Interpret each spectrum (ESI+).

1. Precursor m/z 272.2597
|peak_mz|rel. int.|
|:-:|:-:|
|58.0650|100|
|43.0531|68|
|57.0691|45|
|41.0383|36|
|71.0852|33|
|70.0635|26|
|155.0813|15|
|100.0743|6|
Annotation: C16H34NO2+; most likely C16H33NO2 as [M+H]+. No structure assigned. tR 6.0 min.
Peak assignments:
- 41.0383: C3H5+
- 57.0691: C4H9+
- 58.0650: C3H8N+
- 71.0852: C5H11+
Structure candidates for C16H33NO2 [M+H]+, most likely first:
- 0.44 delmopinol, CCCC(CCC)CCCC1COCCN1CCO
- 0.04 4-dodecyl-4-oxidomorpholin-4-ium, CCCCCCCCCCCC[N+]1([O-])CCOCC1
- 0.52 other

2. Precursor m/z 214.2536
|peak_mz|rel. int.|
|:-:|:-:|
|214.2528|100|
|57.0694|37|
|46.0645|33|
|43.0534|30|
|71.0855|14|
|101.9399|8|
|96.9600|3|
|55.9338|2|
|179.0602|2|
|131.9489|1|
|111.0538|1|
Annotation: N,N-Dimethyldodecylamine, CCCCCCCCCCCCN(C)C or a close isomer (C14H31N, [M+H]+). Class: Organonitrogen compounds. tR 6.2 min.
Peak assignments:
- 43.0534: C3H7+
- 46.0645: C2H8N+
- 57.0694: C4H9+
- 71.0855: C5H11+
- 214.2528: C14H32N+ (precursor)
Structure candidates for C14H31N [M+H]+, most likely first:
- 0.99 N,N-Dimethyldodecylamine, CCCCCCCCCCCCN(C)C
- 0.01 other

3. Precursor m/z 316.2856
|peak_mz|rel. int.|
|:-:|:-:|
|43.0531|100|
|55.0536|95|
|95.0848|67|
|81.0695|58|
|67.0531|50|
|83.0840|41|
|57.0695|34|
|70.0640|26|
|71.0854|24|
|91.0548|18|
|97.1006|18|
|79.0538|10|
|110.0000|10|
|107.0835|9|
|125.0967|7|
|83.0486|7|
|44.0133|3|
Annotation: The ion is C18H38NO3+. tR 6.2 min.
Peak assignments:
- 43.0531: C3H7+
- 55.0536: C4H7+
- 57.0695: C4H9+
- 67.0531: C5H7+
- 71.0854: C5H11+
- 79.0538: C6H7+
- 81.0695: C6H9+
- 83.0486: C5H7O+
- 91.0548: C7H7+
- 95.0848: C7H11+
- 97.1006: C7H13+
- 125.0967: C8H13O+

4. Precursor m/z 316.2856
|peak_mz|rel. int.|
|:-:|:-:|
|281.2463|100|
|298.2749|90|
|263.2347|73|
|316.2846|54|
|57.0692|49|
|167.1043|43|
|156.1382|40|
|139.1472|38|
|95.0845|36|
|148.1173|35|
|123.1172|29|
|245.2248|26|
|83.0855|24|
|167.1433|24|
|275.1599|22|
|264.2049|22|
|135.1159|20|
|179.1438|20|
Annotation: The ion is C18H38NO3+. tR 6.3 min.
Peak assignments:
- 57.0692: C4H9+
- 83.0855: C6H11+
- 95.0845: C7H11+
- 123.1172: C9H15+
- 135.1159: C10H15+
- 139.1472: C10H19+
- 156.1382: C9H18NO+
- 167.1433: C11H19O+
- 245.2248: C18H29+ loss of H9NO3
- 281.2463: C18H33O2+ loss of H2O + NH3
- 316.2846: C18H38NO3+ (precursor)

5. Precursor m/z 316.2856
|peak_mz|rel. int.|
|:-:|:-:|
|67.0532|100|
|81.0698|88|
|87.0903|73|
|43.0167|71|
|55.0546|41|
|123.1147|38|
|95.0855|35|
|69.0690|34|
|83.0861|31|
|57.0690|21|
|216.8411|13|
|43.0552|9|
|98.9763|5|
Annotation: The ion is C18H38NO3+. tR 6.3 min.
Peak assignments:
- 43.0167: C2H3O+
- 55.0546: C4H7+
- 57.0690: C4H9+
- 67.0532: C5H7+
- 69.0690: C5H9+
- 81.0698: C6H9+
- 83.0861: C6H11+
- 95.0855: C7H11+

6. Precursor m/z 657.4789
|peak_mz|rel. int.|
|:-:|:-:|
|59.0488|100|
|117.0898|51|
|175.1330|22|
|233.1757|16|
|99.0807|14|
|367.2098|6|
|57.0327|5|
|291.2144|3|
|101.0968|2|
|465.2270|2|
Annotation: PPG (11), CC(O)COC(C)COC(C)COC(C)COC(C)COC(C)COC(C)COC(C)COC(C)COC(C)COC(C)CO; C33H68O12, [M+H]+. No standard was run. Class: Organooxygen compounds. tR 6.3 min.
Peak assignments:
- 57.0327: C3H5O+
- 59.0488: C3H7O+
- 99.0807: C6H11O+
- 117.0898: C6H13O2+
- 175.1330: C9H19O3+
Structure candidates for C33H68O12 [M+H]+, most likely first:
- 0.91 PPG (11), CC(O)COC(C)COC(C)COC(C)COC(C)COC(C)COC(C)COC(C)COC(C)COC(C)COC(C)CO
- 0.09 other

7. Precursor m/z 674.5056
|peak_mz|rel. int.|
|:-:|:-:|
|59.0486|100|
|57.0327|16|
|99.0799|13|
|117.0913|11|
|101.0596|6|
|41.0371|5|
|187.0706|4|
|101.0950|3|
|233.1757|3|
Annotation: PPG (11), CC(O)COC(C)COC(C)COC(C)COC(C)COC(C)COC(C)COC(C)COC(C)COC(C)COC(C)CO; C33H68O12, [M+NH4]+. No standard was run. Class: Organooxygen compounds. tR 6.3 min.
Peak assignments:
- 57.0327: C3H5O+
- 59.0486: C3H7O+
- 99.0799: C6H11O+
- 101.0596: C5H9O2+
- 117.0913: C6H13O2+
Structure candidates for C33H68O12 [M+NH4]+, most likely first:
- 0.91 PPG (11), CC(O)COC(C)COC(C)COC(C)COC(C)COC(C)COC(C)COC(C)COC(C)COC(C)COC(C)CO
- 0.09 other

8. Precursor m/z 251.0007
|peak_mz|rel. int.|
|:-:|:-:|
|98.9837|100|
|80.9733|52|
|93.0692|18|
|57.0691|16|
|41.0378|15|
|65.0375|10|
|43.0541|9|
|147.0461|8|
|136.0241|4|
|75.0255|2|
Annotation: C6H14Cl2O4P+; most likely C6H13Cl2O4P as [M+H]+. No structure assigned. Class: Organic phosphoric acids and derivatives. tR 6.4 min.
Peak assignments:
- 41.0378: C3H5+
- 43.0541: C3H7+
- 57.0691: C4H9+
- 65.0375: C5H5+
Structure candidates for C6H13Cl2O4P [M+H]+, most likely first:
- 0.13 Bis-(1-chloro-2-propyl) phosphate, CC(CCl)OP(=O)(O)OC(C)CCl
- 0.06 bis(2-chloroethyl) ethyl phosphate, CCOP(=O)(OCCCl)OCCCl
- 0.81 other

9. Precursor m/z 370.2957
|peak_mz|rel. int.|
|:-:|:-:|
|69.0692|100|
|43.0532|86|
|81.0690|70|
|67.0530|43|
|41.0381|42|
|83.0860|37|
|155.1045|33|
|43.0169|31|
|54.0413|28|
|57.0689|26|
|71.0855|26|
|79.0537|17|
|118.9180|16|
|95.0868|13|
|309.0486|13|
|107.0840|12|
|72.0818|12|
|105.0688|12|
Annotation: The ion is C21H40NO4+. tR 6.5 min.
Peak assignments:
- 41.0381: C3H5+
- 43.0169: C2H3O+
- 43.0532: C3H7+
- 57.0689: C4H9+
- 67.0530: C5H7+
- 69.0692: C5H9+
- 71.0855: C5H11+
- 79.0537: C6H7+
- 81.0690: C6H9+
- 83.0860: C6H11+
- 105.0688: C8H9+

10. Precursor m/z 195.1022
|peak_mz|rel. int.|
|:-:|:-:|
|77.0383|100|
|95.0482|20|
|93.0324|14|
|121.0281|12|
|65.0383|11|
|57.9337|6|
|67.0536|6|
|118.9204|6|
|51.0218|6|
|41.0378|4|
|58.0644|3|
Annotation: C11H15O3+; most likely C11H14O3 as [M+H]+. No structure assigned. Class: Benzene and substituted derivatives. tR 6.6 min.
Peak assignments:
- 51.0218: C4H3+
- 65.0383: C5H5+
- 67.0536: C5H7+
- 77.0383: C6H5+
- 93.0324: C6H5O+
- 95.0482: C6H7O+
- 121.0281: C7H5O2+ loss of C4H10O
Structure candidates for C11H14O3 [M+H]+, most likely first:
- 0.36 Butyl paraben, CCCCOC(=O)c1ccc(O)cc1
- 0.18 Ethyl 4-ethoxybenzoate, CCOC(=O)c1ccc(OCC)cc1
- 0.09 4-Butoxybenzoic acid, CCCCOc1ccc(C(=O)O)cc1
- 0.37 other

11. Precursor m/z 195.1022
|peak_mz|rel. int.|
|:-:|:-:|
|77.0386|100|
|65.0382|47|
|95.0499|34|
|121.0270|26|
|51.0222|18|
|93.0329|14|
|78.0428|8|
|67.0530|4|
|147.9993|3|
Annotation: C11H15O3+; most likely C11H14O3 as [M+H]+. No structure assigned. Class: Benzene and substituted derivatives. tR 6.6 min.
Peak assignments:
- 51.0222: C4H3+
- 65.0382: C5H5+
- 77.0386: C6H5+
- 93.0329: C6H5O+
- 121.0270: C7H5O2+ loss of C4H10O
Structure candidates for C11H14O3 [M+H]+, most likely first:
- 0.37 Butyl paraben, CCCCOC(=O)c1ccc(O)cc1
- 0.18 Ethyl 4-ethoxybenzoate, CCOC(=O)c1ccc(OCC)cc1
- 0.09 4-Butoxybenzoic acid, CCCCOc1ccc(C(=O)O)cc1
- 0.36 other

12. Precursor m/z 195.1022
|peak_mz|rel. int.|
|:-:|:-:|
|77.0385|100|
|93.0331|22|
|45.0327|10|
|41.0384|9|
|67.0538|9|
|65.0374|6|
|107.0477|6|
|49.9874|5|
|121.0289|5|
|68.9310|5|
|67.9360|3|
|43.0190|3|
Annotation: C11H15O3+; most likely C11H14O3 as [M+H]+. No structure assigned. tR 6.6 min.
Peak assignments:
- 41.0384: C3H5+
- 45.0327: C2H5O+
- 65.0374: C5H5+
- 67.0538: C5H7+
- 77.0385: C6H5+
- 93.0331: C6H5O+
- 121.0289: C7H5O2+ loss of C4H10O
Structure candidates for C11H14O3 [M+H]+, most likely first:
- 0.09 Anisyl propionate, CCC(=O)OCc1ccc(OC)cc1
- 0.04 Ethyl 4-methoxyphenylacetate, CCOC(=O)Cc1ccc(OC)cc1
- 0.87 other

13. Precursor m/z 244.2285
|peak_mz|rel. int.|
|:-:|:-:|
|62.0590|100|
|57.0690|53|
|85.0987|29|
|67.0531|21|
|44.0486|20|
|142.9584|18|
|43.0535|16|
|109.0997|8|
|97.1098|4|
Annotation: [M+H]+ of NAE 12:0, C14H29NO2 (rule-based lipid annotation). Branching and the place of the chain on the backbone are not determined. tR 6.7 min.
Peak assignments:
- 43.0535: C3H7+
- 44.0486: C2H6N+
- 57.0690: C4H9+
- 62.0590: C2H8NO+
- 67.0531: C5H7+

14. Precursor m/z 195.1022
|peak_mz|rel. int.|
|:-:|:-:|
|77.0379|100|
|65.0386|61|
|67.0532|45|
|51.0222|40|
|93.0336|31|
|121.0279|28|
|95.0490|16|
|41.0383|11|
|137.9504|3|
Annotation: The ion is C11H15O3+. Class: Benzene and substituted derivatives. tR 6.7 min.
Peak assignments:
- 41.0383: C3H5+
- 51.0222: C4H3+
- 65.0386: C5H5+
- 67.0532: C5H7+
- 77.0379: C6H5+
- 93.0336: C6H5O+
- 95.0490: C6H7O+
- 121.0279: C7H5O2+ loss of C4H10O

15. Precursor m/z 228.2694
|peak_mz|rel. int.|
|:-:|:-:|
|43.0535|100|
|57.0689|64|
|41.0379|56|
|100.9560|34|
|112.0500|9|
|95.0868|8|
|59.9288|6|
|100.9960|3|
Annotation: The ion is C15H34N+. Class: Organonitrogen compounds. tR 6.7 min.
Peak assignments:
- 41.0379: C3H5+
- 43.0535: C3H7+
- 57.0689: C4H9+

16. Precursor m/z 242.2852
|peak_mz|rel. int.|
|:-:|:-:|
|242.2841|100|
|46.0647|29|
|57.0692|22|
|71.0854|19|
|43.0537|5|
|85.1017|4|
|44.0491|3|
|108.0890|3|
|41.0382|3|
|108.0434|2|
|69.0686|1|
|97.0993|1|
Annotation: The ion is C16H36N+. Class: Organonitrogen compounds. tR 6.8 min.
Peak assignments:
- 41.0382: C3H5+
- 43.0537: C3H7+
- 44.0491: C2H6N+
- 46.0647: C2H8N+
- 57.0692: C4H9+
- 71.0854: C5H11+
- 85.1017: C6H13+
- 242.2841: C16H36N+ (precursor)

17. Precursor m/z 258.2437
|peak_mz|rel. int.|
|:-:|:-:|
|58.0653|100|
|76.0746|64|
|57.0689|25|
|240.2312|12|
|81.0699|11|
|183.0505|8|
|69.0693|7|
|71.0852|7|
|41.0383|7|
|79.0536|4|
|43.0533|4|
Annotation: C15H32NO2+; most likely C15H31NO2 as [M+H]+. No structure assigned. Class: Fatty Acyls. tR 6.9 min.
Peak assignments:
- 41.0383: C3H5+
- 57.0689: C4H9+
- 58.0653: C3H8N+
- 69.0693: C5H9+
- 71.0852: C5H11+
- 76.0746: C3H10NO+
- 81.0699: C6H9+
- 240.2312: C15H30NO+ loss of H2O
Structure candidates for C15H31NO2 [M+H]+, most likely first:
- 0.30 Lauric isopropanolamide, CCCCCCCCCCCC(=O)NCC(C)O
- 0.03 N-(3-hydroxypropyl)dodecanamide, CCCCCCCCCCCC(=O)NCCCO
- 0.67 other

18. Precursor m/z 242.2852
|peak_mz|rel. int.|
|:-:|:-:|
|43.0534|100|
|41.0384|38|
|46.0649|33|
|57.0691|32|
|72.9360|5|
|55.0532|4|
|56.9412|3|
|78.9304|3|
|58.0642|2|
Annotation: The ion is C16H36N+. Class: Organonitrogen compounds. tR 6.9 min.
Peak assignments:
- 41.0384: C3H5+
- 43.0534: C3H7+
- 46.0649: C2H8N+
- 57.0691: C4H9+

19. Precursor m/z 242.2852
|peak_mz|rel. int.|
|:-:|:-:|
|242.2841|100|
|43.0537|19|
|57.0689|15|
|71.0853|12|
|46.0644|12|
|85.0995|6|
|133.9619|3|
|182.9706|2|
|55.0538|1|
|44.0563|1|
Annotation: The ion is C16H36N+. Class: Organonitrogen compounds. tR 6.9 min.
Peak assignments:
- 43.0537: C3H7+
- 46.0644: C2H8N+
- 55.0538: C4H7+
- 57.0689: C4H9+
- 71.0853: C5H11+
- 242.2841: C16H36N+ (precursor)

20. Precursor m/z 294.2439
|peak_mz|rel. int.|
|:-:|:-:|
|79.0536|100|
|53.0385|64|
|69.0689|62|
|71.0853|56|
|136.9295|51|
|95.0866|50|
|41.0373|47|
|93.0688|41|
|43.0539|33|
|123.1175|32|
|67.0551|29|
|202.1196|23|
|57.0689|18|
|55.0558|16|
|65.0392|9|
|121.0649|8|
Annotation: The ion is C18H32NO2+. tR 7.0 min.
Peak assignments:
- 43.0539: C3H7+
- 53.0385: C4H5+
- 57.0689: C4H9+
- 65.0392: C5H5+
- 69.0689: C5H9+
- 71.0853: C5H11+
- 79.0536: C6H7+
- 93.0688: C7H9+
- 121.0649: C8H9O+

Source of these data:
MS platform: 6545 Q-TOF LC/MS
Run type: blank
Dataset: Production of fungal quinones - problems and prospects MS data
